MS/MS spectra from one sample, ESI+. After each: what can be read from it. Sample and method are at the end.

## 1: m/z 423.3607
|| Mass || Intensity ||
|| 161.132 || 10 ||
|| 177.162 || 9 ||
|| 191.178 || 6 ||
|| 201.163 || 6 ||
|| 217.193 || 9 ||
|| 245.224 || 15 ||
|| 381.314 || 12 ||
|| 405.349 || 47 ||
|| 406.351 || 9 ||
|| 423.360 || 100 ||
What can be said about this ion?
Ion formula C30H47O+; adduct and structure open. (p = 1.00). tR 14.1 min.
Peak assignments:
- 423.360 = precursor
- 405.349 = C30H45+ loss of H2O
- 381.314 = C27H41O+ loss of C3H6
- 245.224 = C18H29+
- 217.193 = C16H25+
- 201.163 = C15H21+
- 191.178 = C14H23+
- 177.162 = C13H21+

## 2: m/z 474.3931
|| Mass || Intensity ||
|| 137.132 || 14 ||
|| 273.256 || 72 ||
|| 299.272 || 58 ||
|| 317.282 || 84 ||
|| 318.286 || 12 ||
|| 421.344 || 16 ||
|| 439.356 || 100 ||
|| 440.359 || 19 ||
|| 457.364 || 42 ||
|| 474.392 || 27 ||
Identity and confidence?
Ion formula C30H52NO3+; adduct and structure open. (p = 1.00). tR 14.1 min.
Peak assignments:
- 474.392 = precursor
- 457.364 = C30H49O3+ loss of NH3
- 439.356 = C30H47O2+ loss of H2O + NH3
- 421.344 = C30H45O+ loss of 2 H2O + NH3
- 317.282 = C22H37O+
- 299.272 = C22H35+
- 273.256 = C20H33+
- 137.132 = C10H17+

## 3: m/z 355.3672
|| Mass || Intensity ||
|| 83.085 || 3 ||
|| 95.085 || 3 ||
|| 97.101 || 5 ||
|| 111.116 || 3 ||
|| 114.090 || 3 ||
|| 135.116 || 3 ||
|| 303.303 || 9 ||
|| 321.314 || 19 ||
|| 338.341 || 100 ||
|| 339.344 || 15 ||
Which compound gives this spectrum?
Ion formula probably C22H47N2O+. (p = 0.81). tR 14.2 min.
Peak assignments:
- 338.341 = C22H44NO+ loss of NH3
- 97.101 = C7H13+

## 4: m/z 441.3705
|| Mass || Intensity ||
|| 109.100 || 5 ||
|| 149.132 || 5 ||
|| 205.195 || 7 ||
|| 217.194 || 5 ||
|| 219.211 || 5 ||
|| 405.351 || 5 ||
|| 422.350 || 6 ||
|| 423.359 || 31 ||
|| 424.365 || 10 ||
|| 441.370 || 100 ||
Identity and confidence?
Ion formula C30H49O2+; adduct and structure open. (p = 1.00). tR 14.2 min.
Peak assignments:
- 441.370 = precursor
- 423.359 = C30H47O+ loss of H2O
- 422.350 = C30H46O+•
- 405.351 = C30H45+ loss of 2 H2O
- 219.211 = C16H27+
- 217.194 = C16H25+
- 205.195 = C15H25+
- 109.100 = C8H13+

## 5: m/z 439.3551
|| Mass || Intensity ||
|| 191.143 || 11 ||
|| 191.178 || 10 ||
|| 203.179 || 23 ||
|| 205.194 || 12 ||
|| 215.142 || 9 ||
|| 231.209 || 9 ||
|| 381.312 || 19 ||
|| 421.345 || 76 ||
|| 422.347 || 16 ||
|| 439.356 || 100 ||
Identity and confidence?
Ion formula C30H47O2+; adduct and structure open. (p = 1.00). tR 14.2 min.
Peak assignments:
- 439.356 = precursor
- 421.345 = C30H45O+ loss of H2O
- 381.312 = C27H41O+ loss of C3H6O
- 231.209 = C17H27+
- 215.142 = C15H19O+
- 205.194 = C15H25+
- 203.179 = C15H23+
- 191.178 = C14H23+
- 191.143 = C13H19O+

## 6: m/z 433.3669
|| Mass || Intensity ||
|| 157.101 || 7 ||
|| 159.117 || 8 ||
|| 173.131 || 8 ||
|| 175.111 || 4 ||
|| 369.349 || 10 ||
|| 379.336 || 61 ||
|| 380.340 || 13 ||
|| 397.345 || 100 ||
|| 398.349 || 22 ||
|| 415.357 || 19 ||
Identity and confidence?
Level 3: related to the [M+H]+ ion of cholestan-6-oxo-3,5-diol (LMST01010126), CC(C)CCCC(C)C1CCC2C3CC(=O)C4(O)CC(O)CCC4(C)C3CCC12C, with +CH2 (+14.0157 Da). Ion C28H49O3+, neutral C28H48O3. Treat the relationship as a lead only. tR 14.3 min.
Peak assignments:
- 415.357 = C28H47O2+ loss of H2O
- 397.345 = C28H45O+ loss of 2 H2O
- 379.336 = C28H43+ loss of 3 H2O
- 369.349 = C27H45+ loss of CH2O2 + H2O
- 175.111 = C12H15O+
- 173.131 = C13H17+
- 159.117 = C12H15+

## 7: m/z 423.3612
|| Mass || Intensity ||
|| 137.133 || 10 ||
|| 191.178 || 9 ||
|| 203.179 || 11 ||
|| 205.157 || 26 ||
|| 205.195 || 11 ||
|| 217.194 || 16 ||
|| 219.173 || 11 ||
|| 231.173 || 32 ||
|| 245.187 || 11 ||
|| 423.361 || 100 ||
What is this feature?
Ion formula C30H47O+; adduct and structure open. (p = 0.94). tR 14.3 min.
Peak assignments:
- 423.361 = precursor
- 245.187 = C17H25O+
- 231.173 = C16H23O+
- 219.173 = C15H23O+
- 217.194 = C16H25+
- 205.157 = C14H21O+
- 203.179 = C15H23+
- 191.178 = C14H23+
- 137.133 = C10H17+

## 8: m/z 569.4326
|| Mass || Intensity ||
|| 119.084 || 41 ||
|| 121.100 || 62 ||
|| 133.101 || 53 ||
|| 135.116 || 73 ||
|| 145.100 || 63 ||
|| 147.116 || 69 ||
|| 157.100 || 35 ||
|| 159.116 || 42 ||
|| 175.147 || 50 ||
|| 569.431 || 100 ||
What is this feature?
Level 3: C40H56O2 | [M+H]+ | Zeaxanthin or isomer | CC(C=CC=C(C)C=CC1=C(C)CC(O)CC1(C)C)=CC=CC=C(C)C=CC=C(C)C=CC1=C(C)CC(O)CC1(C)C Could also be Lutein (CC(C=CC=C(C)C=CC1=C(C)CC(O)CC1(C)C)=CC=CC=C(C)C=CC=C(C)C=CC1C(C)=CC(O)CC1(C)C). tR 14.4 min.
Peak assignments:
- 569.431 = precursor
- 175.147 = C13H19+
- 159.116 = C12H15+
- 157.100 = C12H13+
- 147.116 = C11H15+
- 145.100 = C11H13+
- 135.116 = C10H15+
- 119.084 = C9H11+

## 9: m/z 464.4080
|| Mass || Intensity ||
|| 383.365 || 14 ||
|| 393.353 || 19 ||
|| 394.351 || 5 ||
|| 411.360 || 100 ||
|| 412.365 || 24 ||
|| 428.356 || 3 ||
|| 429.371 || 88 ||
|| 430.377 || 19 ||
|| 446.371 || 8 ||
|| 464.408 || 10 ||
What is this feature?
Ion C29H54NO3+, likely [M+NH4]+ of C29H50O3; structure open. (p = 0.95). tR 14.4 min.
Peak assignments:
- 464.408 = precursor
- 429.371 = C29H49O2+ loss of H2O + NH3
- 411.360 = C29H47O+ loss of 2 H2O + NH3
- 383.365 = C28H47+ loss of CH7NO3

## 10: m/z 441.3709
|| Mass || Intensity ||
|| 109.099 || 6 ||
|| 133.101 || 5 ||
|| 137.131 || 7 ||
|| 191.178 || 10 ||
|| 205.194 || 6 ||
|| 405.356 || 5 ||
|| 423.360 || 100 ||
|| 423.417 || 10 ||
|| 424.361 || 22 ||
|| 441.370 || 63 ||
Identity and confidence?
Ion formula C30H49O2+; adduct and structure open. (p = 1.00). tR 14.5 min.
Peak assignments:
- 441.370 = precursor
- 423.360 = C30H47O+ loss of H2O
- 205.194 = C15H25+
- 191.178 = C14H23+
- 137.131 = C10H17+

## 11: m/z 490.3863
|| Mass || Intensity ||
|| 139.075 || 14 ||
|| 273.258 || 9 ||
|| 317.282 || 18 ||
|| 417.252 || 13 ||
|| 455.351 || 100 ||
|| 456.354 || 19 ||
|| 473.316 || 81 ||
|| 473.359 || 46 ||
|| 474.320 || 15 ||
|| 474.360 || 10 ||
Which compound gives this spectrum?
Ion C30H52NO4+, likely [M+NH4]+ of C30H48O4; structure open. (p = 0.99). tR 14.5 min.
Peak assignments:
- 473.359 = C30H49O4+ loss of NH3
- 455.351 = C30H47O3+ loss of H2O + NH3
- 317.282 = C22H37O+
- 139.075 = C8H11O2+

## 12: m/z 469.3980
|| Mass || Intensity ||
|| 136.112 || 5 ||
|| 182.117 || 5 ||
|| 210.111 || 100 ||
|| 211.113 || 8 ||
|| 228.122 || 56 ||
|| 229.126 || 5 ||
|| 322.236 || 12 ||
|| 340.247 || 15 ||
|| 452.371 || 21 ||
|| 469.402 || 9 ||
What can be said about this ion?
Ion formula probably C27H53N2O4+. (p = 0.75). tR 14.5 min.
Peak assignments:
- 469.402 = precursor
- 452.371 = C27H50NO4+ loss of NH3
- 340.247 = C19H34NO4+
- 228.122 = C11H18NO4+
- 210.111 = C11H16NO3+
- 182.117 = C10H16NO2+
- 136.112 = C9H14N+

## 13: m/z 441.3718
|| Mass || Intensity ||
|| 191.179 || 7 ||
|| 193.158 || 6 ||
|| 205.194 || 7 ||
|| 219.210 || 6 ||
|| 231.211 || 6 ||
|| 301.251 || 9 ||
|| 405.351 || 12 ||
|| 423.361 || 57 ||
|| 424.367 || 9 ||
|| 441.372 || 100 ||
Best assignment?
Ion formula C30H49O2+; adduct and structure open. (p = 1.00). tR 14.6 min.
Peak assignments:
- 441.372 = precursor
- 423.361 = C30H47O+ loss of H2O
- 405.351 = C30H45+ loss of 2 H2O
- 301.251 = C21H33O+
- 231.211 = C17H27+
- 219.210 = C16H27+
- 205.194 = C15H25+
- 193.158 = C13H21O+
- 191.179 = C14H23+

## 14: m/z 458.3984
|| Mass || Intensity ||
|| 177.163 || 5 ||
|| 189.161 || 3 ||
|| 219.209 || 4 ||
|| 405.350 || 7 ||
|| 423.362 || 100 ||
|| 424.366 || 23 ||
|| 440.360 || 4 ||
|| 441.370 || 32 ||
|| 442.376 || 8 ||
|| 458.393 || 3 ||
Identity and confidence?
Ion formula C30H52NO2+; adduct and structure open. (p = 1.00). tR 14.6 min.
Peak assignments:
- 458.393 = precursor
- 441.370 = C30H49O2+ loss of NH3
- 423.362 = C30H47O+ loss of H2O + NH3
- 405.350 = C30H45+ loss of 2 H2O + NH3
- 177.163 = C13H21+

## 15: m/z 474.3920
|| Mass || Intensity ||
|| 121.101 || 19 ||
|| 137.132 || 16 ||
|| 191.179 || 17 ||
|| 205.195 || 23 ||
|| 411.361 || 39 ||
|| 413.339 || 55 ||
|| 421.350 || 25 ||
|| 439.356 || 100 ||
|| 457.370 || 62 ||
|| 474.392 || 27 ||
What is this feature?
Ion C30H52NO3+, likely [M+NH4]+ of C30H48O3; structure open. (p = 0.95). tR 14.6 min.
Peak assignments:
- 474.392 = precursor
- 439.356 = C30H47O2+ loss of H2O + NH3
- 413.339 = C28H45O2+ loss of C2H7NO
- 411.361 = C29H47O+ loss of CH5NO2
- 205.195 = C15H25+
- 191.179 = C14H23+
- 137.132 = C10H17+

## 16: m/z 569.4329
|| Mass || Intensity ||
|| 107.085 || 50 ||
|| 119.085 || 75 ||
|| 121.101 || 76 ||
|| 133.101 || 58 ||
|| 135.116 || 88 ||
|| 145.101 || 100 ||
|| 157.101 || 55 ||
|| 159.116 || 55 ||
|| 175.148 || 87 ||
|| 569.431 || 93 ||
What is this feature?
[M+H]+ of C40H56O2. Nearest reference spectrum Zeaxanthin, C(C=CC(C)=CC=CC=C(C)C=CC=C(C)C=CC1=C(C)CC(O)CC1(C)C)=C(C)C=CC1=C(C)CC(O)CC1(C)C; the fit is partial, so an isomer is as likely. tR 14.7 min.
Peak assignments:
- 569.431 = precursor
- 175.148 = C13H19+
- 159.116 = C12H15+
- 157.101 = C12H13+
- 145.101 = C11H13+
- 135.116 = C10H15+
- 119.085 = C9H11+
- 107.085 = C8H11+

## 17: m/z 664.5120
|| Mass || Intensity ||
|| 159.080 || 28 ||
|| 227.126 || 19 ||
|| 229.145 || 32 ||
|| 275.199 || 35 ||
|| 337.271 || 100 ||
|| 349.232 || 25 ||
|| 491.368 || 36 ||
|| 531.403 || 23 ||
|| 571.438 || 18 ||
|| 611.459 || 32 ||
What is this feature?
Ion formula C39H70NO7+; adduct and structure open. (p = 0.97). tR 14.7 min.
Peak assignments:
- 611.459 = C39H63O5+ loss of 2 H2O + NH3
- 531.403 = C33H55O5+
- 491.368 = C30H51O5+
- 337.271 = C21H37O3+
- 275.199 = C18H27O2+
- 229.145 = C15H19NO+•
- 227.126 = C12H19O4+
- 159.080 = C11H11O+

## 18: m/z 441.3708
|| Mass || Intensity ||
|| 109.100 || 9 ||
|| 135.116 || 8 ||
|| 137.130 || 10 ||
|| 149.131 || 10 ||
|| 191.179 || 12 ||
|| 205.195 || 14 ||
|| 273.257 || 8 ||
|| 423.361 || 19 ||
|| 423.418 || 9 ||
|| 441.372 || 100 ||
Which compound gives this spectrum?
Ion formula C30H49O2+; adduct and structure open. (p = 1.00). tR 14.7 min.
Peak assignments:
- 441.372 = precursor
- 423.361 = C30H47O+ loss of H2O
- 273.257 = C20H33+
- 205.195 = C15H25+
- 191.179 = C14H23+
- 135.116 = C10H15+
- 109.100 = C8H13+

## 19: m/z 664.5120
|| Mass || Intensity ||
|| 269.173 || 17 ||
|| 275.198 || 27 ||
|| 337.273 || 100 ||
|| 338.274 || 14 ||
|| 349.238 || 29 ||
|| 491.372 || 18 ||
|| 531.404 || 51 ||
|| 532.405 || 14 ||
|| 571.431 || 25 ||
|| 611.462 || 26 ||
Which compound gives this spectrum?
Ion formula C39H70NO7+; adduct and structure open. (p = 0.97). tR 14.7 min.
Peak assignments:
- 611.462 = C39H63O5+ loss of 2 H2O + NH3
- 571.431 = C36H59O5+ loss of C3H11NO2
- 491.372 = C30H51O5+
- 349.238 = C24H31NO+•
- 337.273 = C21H37O3+
- 275.198 = C18H27O2+
- 269.173 = C15H25O4+

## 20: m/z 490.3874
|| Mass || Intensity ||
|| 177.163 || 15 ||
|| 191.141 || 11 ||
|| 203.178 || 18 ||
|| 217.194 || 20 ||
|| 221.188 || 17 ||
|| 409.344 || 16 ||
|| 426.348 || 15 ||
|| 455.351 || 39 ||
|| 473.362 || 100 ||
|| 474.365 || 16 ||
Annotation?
Ion formula C30H52NO4+; adduct and structure open. (p = 1.00). tR 14.7 min.
Peak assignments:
- 473.362 = C30H49O4+ loss of NH3
- 455.351 = C30H47O3+ loss of H2O + NH3
- 426.348 = C29H46O2+•
- 409.344 = C29H45O+ loss of CH7NO3
- 221.188 = C15H25O+
- 217.194 = C16H25+
- 203.178 = C15H23+
- 191.141 = C13H19O+
- 177.163 = C13H21+

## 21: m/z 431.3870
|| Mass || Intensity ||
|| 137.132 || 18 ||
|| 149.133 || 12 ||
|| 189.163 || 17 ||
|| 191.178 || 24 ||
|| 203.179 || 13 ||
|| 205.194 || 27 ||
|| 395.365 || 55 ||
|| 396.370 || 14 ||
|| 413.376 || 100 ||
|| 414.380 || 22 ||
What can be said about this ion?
Ion C29H51O2+, likely [M+H]+ of C29H50O2; structure open. (p = 0.98). tR 14.8 min.
Peak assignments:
- 413.376 = C29H49O+ loss of H2O
- 395.365 = C29H47+ loss of 2 H2O
- 205.194 = C15H25+
- 203.179 = C15H23+
- 191.178 = C14H23+
- 189.163 = C14H21+
- 137.132 = C10H17+

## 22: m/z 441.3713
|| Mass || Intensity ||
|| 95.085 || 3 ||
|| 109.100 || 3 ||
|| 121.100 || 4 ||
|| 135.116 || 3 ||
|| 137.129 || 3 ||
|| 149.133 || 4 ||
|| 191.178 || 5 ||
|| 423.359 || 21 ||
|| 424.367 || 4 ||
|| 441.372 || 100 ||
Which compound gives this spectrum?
Ion formula C30H49O2+; adduct and structure open. (p = 1.00). tR 14.8 min.
Peak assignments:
- 441.372 = precursor
- 424.367 = C30H48O+•
- 423.359 = C30H47O+ loss of H2O
- 191.178 = C14H23+
- 135.116 = C10H15+
- 109.100 = C8H13+
- 95.085 = C7H11+

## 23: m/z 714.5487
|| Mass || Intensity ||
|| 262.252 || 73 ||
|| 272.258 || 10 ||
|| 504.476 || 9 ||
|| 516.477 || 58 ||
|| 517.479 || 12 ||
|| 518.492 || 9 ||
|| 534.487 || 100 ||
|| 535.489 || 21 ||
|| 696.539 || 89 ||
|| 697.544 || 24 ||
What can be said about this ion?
Ion C40H76NO9+, likely [M+H]+ of C40H75NO9; structure open. (p = 0.99). tR 14.8 min.
Peak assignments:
- 696.539 = C40H74NO8+ loss of H2O
- 534.487 = C34H64NO3+
- 518.492 = C34H64NO2+
- 516.477 = C34H62NO2+
- 504.476 = C33H62NO2+
- 272.258 = C16H34NO2+
- 262.252 = C18H32N+

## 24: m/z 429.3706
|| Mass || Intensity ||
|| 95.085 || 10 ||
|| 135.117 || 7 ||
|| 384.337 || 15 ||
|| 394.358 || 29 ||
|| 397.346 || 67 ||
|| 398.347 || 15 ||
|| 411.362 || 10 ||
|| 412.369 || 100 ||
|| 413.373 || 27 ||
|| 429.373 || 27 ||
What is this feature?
Ion formula C29H49O2+; adduct and structure open. (p = 1.00). tR 14.8 min.
Peak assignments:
- 429.373 = precursor
- 412.369 = C29H48O+•
- 411.362 = C29H47O+ loss of H2O
- 397.346 = C28H45O+ loss of CH4O
- 394.358 = C29H46+•
- 384.337 = C27H44O+•
- 135.117 = C10H15+
- 95.085 = C7H11+

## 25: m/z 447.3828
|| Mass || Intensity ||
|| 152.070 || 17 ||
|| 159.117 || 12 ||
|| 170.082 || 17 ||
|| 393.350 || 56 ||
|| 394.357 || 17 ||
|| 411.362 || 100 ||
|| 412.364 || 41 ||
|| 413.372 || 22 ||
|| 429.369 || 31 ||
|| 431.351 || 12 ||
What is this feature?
Ion C29H51O3+, likely [M+H]+ of C29H50O3; structure open. (p = 0.93). tR 14.9 min.
Peak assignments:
- 431.351 = C28H47O3+ loss of CH4
- 429.369 = C29H49O2+ loss of H2O
- 411.362 = C29H47O+ loss of 2 H2O
- 394.357 = C29H46+•
- 393.350 = C29H45+ loss of 3 H2O
- 159.117 = C12H15+

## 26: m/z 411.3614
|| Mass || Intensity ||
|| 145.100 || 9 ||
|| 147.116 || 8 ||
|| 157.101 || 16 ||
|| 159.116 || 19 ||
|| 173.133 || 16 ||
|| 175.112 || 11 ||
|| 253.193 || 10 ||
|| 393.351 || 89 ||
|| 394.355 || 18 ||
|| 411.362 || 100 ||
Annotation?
Ion formula C29H47O+; adduct and structure open. (p = 1.00). tR 15.0 min.
Peak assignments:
- 411.362 = precursor
- 393.351 = C29H45+ loss of H2O
- 253.193 = C19H25+
- 159.116 = C12H15+
- 147.116 = C11H15+
- 145.100 = C11H13+

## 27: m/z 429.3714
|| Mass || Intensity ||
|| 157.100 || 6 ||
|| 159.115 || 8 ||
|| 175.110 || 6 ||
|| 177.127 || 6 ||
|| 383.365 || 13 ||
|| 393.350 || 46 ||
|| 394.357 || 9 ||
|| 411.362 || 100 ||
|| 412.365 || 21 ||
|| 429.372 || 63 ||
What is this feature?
Ion formula C29H49O2+; adduct and structure open. (p = 1.00). tR 15.0 min.
Peak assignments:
- 429.372 = precursor
- 411.362 = C29H47O+ loss of H2O
- 393.350 = C29H45+ loss of 2 H2O
- 383.365 = C28H47+ loss of CH2O2
- 177.127 = C12H17O+
- 175.110 = C12H15O+
- 159.115 = C12H15+
- 157.100 = C12H13+

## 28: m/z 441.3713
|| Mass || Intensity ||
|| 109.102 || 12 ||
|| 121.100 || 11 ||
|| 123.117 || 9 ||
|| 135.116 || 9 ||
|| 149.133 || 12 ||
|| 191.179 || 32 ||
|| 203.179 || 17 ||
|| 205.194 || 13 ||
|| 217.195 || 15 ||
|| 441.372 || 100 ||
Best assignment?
Ion formula C30H49O2+; adduct and structure open. (p = 1.00). tR 15.1 min.
Peak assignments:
- 441.372 = precursor
- 217.195 = C16H25+
- 205.194 = C15H25+
- 203.179 = C15H23+
- 191.179 = C14H23+
- 135.116 = C10H15+
- 123.117 = C9H15+

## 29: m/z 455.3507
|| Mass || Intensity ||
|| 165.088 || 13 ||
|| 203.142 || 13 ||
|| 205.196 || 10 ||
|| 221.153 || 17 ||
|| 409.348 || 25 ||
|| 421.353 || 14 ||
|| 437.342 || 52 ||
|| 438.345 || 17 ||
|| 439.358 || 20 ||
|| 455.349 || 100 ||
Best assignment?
Ion formula C30H47O3+; adduct and structure open. (p = 1.00). tR 15.1 min.
Peak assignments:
- 455.349 = precursor
- 437.342 = C30H45O2+ loss of H2O
- 221.153 = C14H21O2+
- 203.142 = C14H19O+
Structure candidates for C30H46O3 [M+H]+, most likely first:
- CC1C(=O)CC(=O)C2C1(C)CCC1C2(C)CCC2(C)C3CC(C)(C)CCC3(C)CCC12C=O, p=0.08
- CC1C(O)=CC(=O)C2C3(C)CCC4(C)C5CC(C)(C)CCC5(C)CCC4(C)C3CCC12C=O, p=0.03
- CC1C(=O)CCC2C3(C)CCC4(C)C5CC(C)(C)CCC5(C)CCC4(C)C3CC(=O)C12C=O, p=0.03
- none of these, p=0.86

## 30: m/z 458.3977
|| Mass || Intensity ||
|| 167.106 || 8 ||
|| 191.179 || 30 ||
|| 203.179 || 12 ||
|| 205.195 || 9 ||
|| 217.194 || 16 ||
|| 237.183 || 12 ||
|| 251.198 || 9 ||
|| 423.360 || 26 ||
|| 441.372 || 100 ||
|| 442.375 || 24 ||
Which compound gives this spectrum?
Ion formula C30H52NO2+; adduct and structure open. (p = 0.99). tR 15.1 min.
Peak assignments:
- 441.372 = C30H49O2+ loss of NH3
- 423.360 = C30H47O+ loss of H2O + NH3
- 251.198 = C16H27O2+
- 237.183 = C15H25O2+
- 217.194 = C16H25+
- 205.195 = C15H25+
- 203.179 = C15H23+
- 191.179 = C14H23+
- 167.106 = C10H15O2+

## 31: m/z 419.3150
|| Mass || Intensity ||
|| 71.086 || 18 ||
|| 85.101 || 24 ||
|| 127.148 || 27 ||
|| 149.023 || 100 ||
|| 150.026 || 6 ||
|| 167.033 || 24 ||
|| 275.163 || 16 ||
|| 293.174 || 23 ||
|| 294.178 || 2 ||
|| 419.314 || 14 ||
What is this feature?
Ion formula C26H43O4+; adduct and structure open. Class: Benzene and substituted derivatives. (p = 0.99). tR 15.2 min.
Peak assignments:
- 419.314 = precursor
- 293.174 = C17H25O4+
- 275.163 = C17H23O3+
- 167.033 = C8H7O4+
- 149.023 = C8H5O3+
- 127.148 = C9H19+
- 85.101 = C6H13+

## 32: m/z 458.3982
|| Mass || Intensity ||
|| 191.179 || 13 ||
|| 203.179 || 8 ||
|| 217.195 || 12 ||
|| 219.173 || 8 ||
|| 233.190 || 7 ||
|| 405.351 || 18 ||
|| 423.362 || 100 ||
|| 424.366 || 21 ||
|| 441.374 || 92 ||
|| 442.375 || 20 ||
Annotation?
Ion C30H52NO2+, likely [M+NH4]+ of C30H48O2; structure open. (p = 0.96). tR 15.2 min.
Peak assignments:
- 423.362 = C30H47O+ loss of H2O + NH3
- 405.351 = C30H45+ loss of 2 H2O + NH3
- 233.190 = C16H25O+
- 219.173 = C15H23O+
- 217.195 = C16H25+
- 203.179 = C15H23+
- 191.179 = C14H23+

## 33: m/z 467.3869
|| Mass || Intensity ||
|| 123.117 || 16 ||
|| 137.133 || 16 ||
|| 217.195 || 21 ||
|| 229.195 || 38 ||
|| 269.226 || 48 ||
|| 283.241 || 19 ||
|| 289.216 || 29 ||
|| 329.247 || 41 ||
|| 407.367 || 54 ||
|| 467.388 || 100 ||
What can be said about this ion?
Ion formula C32H51O2+; adduct and structure open. (p = 0.94). tR 15.2 min.
Peak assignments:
- 467.388 = precursor
- 407.367 = C30H47+ loss of C2H4O2
- 329.247 = C22H33O2+
- 289.216 = C19H29O2+
- 283.241 = C21H31+
- 269.226 = C20H29+
- 229.195 = C17H25+
- 137.133 = C10H17+
- 123.117 = C9H15+

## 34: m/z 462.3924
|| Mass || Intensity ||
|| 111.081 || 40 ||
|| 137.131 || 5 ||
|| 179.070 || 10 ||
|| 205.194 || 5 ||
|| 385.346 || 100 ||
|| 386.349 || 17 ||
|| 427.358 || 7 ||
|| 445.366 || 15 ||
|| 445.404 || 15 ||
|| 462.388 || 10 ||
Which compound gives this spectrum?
Ion C29H52NO3+, likely [M+NH4]+ of C29H48O3; structure open. (p = 0.93). tR 15.3 min.
Peak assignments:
- 462.388 = precursor
- 445.366 = C29H49O3+ loss of NH3
- 385.346 = C27H45O+ loss of C2H7NO2
- 205.194 = C15H25+
- 179.070 = C10H11O3+
- 137.131 = C10H17+
- 111.081 = C7H11O+

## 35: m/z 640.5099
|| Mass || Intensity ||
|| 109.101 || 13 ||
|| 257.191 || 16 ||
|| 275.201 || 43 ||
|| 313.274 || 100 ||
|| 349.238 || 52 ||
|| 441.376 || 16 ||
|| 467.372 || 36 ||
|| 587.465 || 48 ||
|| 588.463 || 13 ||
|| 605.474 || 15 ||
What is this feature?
Ion formula C37H70NO7+; adduct and structure open. (p = 0.97). tR 15.3 min.
Peak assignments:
- 605.474 = C37H65O6+ loss of H2O + NH3
- 587.465 = C37H63O5+ loss of 2 H2O + NH3
- 467.372 = C28H51O5+
- 313.274 = C19H37O3+
- 275.201 = C18H27O2+
- 109.101 = C8H13+

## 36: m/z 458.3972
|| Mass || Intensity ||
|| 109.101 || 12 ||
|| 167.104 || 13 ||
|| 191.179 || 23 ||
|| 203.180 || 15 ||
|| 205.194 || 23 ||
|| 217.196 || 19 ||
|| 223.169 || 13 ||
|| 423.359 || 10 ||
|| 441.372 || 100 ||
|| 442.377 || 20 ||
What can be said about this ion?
Ion formula C30H52NO2+; adduct and structure open. (p = 0.99). tR 15.4 min.
Peak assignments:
- 441.372 = C30H49O2+ loss of NH3
- 423.359 = C30H47O+ loss of H2O + NH3
- 205.194 = C15H25+
- 191.179 = C14H23+
- 109.101 = C8H13+

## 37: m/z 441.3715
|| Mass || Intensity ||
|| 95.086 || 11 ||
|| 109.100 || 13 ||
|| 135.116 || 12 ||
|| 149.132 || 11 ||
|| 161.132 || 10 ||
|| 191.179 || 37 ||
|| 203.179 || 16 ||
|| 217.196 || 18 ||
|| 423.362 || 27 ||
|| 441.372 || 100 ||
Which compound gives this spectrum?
Ion formula C30H49O2+; adduct and structure open. (p = 1.00). tR 15.4 min.
Peak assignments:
- 441.372 = precursor
- 423.362 = C30H47O+ loss of H2O
- 203.179 = C15H23+
- 191.179 = C14H23+
- 135.116 = C10H15+
- 109.100 = C8H13+
- 95.086 = C7H11+

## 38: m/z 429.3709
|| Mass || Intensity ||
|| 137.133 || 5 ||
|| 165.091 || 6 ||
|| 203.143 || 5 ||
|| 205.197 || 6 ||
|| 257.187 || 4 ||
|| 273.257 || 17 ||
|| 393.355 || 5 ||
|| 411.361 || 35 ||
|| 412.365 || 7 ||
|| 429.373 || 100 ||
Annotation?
Ion formula C29H49O2+; adduct and structure open. (p = 0.99). tR 15.5 min.
Peak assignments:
- 429.373 = precursor
- 411.361 = C29H47O+ loss of H2O
- 273.257 = C20H33+
- 257.187 = C18H25O+
- 203.143 = C14H19O+
- 165.091 = C10H13O2+
- 137.133 = C10H17+

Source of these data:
Organism or sample type: Euphorbia lathyris
Mass spectrometer: Maxis II q-TOF
Preparation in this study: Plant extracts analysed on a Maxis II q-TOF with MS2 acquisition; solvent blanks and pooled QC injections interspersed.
Study: Various plant parts
